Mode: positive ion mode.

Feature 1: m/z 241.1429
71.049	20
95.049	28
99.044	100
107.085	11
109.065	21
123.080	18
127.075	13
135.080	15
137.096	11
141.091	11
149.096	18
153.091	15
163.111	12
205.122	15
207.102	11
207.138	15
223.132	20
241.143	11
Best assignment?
Ion formula C13H21O4+; adduct and structure open. Estimated probability 0.99. tR 119 s.
Ranked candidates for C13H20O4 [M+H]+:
- tridecane-2,5,8,11-tetrone, CCC(=O)CCC(=O)CCC(=O)CCC(C)=O, p=0.10
- tridecane-2,5,8,12-tetrone, CC(=O)CCCC(=O)CCC(=O)CCC(C)=O, p=0.06
- tridecane-2,5,9,12-tetrone, CC(=O)CCC(=O)CCCC(=O)CCC(C)=O, p=0.06
- not listed, p=0.78

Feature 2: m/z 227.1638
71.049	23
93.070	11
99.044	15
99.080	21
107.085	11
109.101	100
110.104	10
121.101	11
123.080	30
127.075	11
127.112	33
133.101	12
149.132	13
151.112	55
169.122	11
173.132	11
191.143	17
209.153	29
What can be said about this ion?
Ion formula C13H23O3+; adduct and structure open. Estimated probability 1.00. tR 147 s.

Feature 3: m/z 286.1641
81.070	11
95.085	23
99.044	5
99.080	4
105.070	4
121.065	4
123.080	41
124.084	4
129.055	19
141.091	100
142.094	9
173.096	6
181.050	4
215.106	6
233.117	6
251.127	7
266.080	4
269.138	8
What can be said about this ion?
Likely formula C14H20O5 ([M+NH4]+, ion C14H24NO5+). Estimated probability 0.99. tR 139 s.
Ranked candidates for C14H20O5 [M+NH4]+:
- CC1(C2CCC(C3(C)CCC(=O)O3)O2)CCC(=O)O1, p=0.10
- not listed, p=0.90

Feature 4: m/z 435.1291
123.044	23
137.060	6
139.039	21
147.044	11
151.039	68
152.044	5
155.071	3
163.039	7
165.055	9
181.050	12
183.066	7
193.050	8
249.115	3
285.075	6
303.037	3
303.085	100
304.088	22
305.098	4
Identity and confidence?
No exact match. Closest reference: a known compound, OCC1OC(Oc2cc(O)c3c(c2)OC(c2ccc(O)c(O)c2)C(O)C3)C(O)C1O ([M+H]+ 423.1286), shifted by +12.0000 (+C). (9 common, 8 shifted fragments) Likely C21H22O10, observed as [M+H]+. Treat the relationship as a lead only. tR 111 s.

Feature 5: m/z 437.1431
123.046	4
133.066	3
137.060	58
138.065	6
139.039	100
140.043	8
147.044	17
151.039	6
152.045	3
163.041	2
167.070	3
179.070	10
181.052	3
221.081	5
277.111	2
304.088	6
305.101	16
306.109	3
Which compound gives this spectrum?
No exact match. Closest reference: a known compound, OCC1OC(Oc2cc(O)c3c(c2)OC(c2ccc(O)c(O)c2)C(O)C3)C(O)C1O ([M+H]+ 423.1286), shifted by +14.0157 (+CH2). (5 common, 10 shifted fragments) That gives C21H24O10 ([M+H]+). Probably one more CH2 (methylated form or homolog); the site is not known. The link is tentative. tR 109 s.

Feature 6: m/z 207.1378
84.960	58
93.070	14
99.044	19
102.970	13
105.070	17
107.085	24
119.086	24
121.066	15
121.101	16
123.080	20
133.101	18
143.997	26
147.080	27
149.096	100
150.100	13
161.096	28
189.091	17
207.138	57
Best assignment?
Ion formula C13H19O2+; adduct and structure open. May be an in-source fragment. Estimated probability 1.00. tR 125 s.

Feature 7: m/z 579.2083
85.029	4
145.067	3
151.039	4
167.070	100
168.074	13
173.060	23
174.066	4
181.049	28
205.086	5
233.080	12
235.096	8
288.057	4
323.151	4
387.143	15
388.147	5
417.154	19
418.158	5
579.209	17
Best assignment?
Ion formula C28H35O13+; adduct and structure open. Class: Lignan glycosides. Estimated probability 1.00. tR 135 s.
Ranked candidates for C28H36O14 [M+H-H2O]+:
- COc1cc(C2OCC3(OC4OC(CO)C(O)C(O)C4O)C(c4cc(OC)c(O)c(OC)c4)OCC23)cc(OC)c1O, p=0.15
- not listed, p=0.85

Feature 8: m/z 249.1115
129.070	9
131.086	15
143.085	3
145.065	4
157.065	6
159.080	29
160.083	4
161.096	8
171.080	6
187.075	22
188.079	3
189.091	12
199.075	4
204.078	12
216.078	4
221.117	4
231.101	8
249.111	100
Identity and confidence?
Ion formula C14H17O4+; adduct and structure open. Estimated probability 1.00. tR 141 s.

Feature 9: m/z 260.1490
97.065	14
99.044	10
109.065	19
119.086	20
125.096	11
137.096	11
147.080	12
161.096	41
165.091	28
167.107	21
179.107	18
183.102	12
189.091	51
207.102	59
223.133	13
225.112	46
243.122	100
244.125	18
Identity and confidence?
Likely formula C12H18O5 ([M+NH4]+, ion C12H22NO5+). Estimated probability 0.94. tR 124 s.

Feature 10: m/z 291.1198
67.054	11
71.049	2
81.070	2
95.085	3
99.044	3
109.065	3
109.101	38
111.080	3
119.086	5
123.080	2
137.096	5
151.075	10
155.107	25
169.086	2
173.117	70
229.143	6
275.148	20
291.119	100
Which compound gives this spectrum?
Likely formula C14H20O5 ([M+Na]+, ion C14H20NaO5+). This ion alone may not settle the call. Estimated probability 0.91. tR 138 s.

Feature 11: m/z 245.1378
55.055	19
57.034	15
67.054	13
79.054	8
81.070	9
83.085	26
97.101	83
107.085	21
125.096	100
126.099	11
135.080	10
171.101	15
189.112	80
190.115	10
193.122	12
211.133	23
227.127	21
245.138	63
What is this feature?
Ion formula C12H21O5+; adduct and structure open. Estimated probability 0.99. tR 145 s.

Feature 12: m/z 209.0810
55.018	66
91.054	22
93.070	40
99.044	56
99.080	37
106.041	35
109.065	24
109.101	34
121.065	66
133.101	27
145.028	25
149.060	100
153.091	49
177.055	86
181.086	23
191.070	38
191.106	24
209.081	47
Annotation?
Ion formula C11H13O4+; adduct and structure open. Estimated probability 1.00. tR 176 s.

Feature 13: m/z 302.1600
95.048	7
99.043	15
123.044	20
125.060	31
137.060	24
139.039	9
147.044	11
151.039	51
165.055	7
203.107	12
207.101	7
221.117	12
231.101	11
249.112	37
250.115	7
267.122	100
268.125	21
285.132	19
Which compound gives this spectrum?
Likely formula C14H20O6 ([M+NH4]+, ion C14H24NO6+). Estimated probability 0.99. tR 125 s.

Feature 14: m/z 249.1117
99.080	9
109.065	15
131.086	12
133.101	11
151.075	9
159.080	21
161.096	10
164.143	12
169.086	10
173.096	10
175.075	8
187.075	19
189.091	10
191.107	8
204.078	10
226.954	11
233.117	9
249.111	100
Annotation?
Ion formula C14H17O4+; adduct and structure open. Estimated probability 0.99. tR 152 s.

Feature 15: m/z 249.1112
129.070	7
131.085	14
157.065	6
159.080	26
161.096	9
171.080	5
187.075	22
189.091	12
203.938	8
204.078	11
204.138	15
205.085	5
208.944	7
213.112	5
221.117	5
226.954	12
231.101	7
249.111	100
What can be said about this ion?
Ion formula C14H17O4+; adduct and structure open. Estimated probability 1.00. tR 116 s.

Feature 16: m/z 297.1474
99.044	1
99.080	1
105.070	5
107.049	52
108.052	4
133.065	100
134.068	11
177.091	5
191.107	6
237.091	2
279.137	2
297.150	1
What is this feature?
Ion formula C19H21O3+; adduct and structure open. Estimated probability 0.97. tR 165 s.

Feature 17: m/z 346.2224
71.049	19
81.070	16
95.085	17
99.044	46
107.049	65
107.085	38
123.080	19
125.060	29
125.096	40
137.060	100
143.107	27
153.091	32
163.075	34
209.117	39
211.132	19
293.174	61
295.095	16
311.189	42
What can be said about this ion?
Likely formula C17H28O6 ([M+NH4]+, ion C17H32NO6+). Estimated probability 0.95. tR 165 s.

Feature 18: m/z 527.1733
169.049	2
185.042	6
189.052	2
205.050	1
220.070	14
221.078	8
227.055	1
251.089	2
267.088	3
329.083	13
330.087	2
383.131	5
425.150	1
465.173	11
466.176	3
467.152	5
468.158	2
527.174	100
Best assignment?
Likely formula C22H32O13 ([M+Na]+, ion C22H32NaO13+). Class: Saccharolipids. Estimated probability 0.97. tR 114 s.
Ranked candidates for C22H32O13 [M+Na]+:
- COc1cc(CCO)cc(OC)c1OC1OC(COC(=O)CC(C)(O)CC(=O)O)C(O)C(O)C1O (in silico), p=0.10
- COc1cc(CC(O)CO)ccc1OC1OC(COC(=O)CC(C)(O)CC(=O)O)C(O)C(O)C1O (in silico), p=0.04
- not listed, p=0.86

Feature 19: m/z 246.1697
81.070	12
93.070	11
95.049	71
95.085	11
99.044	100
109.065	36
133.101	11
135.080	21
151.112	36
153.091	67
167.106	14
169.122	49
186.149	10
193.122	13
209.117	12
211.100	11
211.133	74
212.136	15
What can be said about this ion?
Likely formula C12H20O4 ([M+NH4]+, ion C12H24NO4+). Estimated probability 0.96. tR 109 s.
Ranked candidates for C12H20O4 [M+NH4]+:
- CC(=O)CCC(=O)CCCCCCC(=O)O (in silico), p=0.11
- not listed, p=0.89

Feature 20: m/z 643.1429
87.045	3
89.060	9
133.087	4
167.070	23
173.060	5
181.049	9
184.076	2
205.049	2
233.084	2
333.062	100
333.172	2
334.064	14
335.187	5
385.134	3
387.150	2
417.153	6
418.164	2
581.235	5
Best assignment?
No annotation. tR 179 s.

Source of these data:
Species: Homo sapiens
Acquired on: Q Exactive
Preparation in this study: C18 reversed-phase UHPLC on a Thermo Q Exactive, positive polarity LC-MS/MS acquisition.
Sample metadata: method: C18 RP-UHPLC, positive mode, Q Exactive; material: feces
Title: ONR HumanStudy
Keywords: Sleep
